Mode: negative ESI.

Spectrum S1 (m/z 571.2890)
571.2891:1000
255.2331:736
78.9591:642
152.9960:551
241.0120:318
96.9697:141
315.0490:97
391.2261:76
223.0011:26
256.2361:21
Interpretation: LPI 16:0, C25H49O12P, [M-H]-; lysophosphatidylinositol by its class-specific fragments. Collision energy 27.5.
Peak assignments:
  571.2891 C25H48O12P- (precursor)
  391.2261 C19H36O6P- loss of C6H12O6
  315.0490 C9H16O10P-
  255.2331 C16H31O2-
  241.0120 C6H10O8P-
  152.9960 C3H6O5P-
  96.9697 H2O4P-
  78.9591 O3P-

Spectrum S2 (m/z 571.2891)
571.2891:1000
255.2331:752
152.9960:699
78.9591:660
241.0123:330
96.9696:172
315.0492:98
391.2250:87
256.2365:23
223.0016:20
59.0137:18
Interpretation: [M-H]- of LPI 16:0, C25H49O12P (rule-based lipid annotation). Collision energy 27.5.
Peak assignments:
  571.2891 C25H48O12P- (precursor)
  391.2250 C19H36O6P- loss of C6H12O6
  315.0492 C9H16O10P-
  255.2331 C16H31O2-
  241.0123 C6H10O8P-
  152.9960 C3H6O5P-
  96.9696 H2O4P-
  78.9591 O3P-

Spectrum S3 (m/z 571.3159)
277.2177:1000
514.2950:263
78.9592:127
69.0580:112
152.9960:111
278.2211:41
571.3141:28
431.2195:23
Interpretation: No confident match or formula. Collision energy 27.5.

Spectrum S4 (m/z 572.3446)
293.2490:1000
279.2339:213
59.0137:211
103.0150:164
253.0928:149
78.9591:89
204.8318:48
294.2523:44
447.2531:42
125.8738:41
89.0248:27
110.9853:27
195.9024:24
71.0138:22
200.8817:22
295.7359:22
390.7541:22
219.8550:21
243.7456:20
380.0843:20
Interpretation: No annotation. Collision energy 27.5.

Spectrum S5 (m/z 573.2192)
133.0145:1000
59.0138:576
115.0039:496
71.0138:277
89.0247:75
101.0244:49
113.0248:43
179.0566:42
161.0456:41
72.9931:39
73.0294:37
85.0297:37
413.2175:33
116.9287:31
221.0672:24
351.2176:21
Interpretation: Ion formula C26H37O14-; adduct and structure open. Collision energy 27.5.
Peak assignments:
  179.0566 C6H11O6-
  161.0456 C6H9O5-
  133.0145 C4H5O5-
  115.0039 C4H3O4-
  113.0248 C5H5O3-
  101.0244 C4H5O3-
  89.0247 C3H5O3-
  71.0138 C3H3O2-
  59.0138 C2H3O2-

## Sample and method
Species named by the depositors: Leonurus japonicus
Acquired on: Q Exactive
Title: Reference metabolome of Leonurus japonicus, several tissues, redundant spectra removed
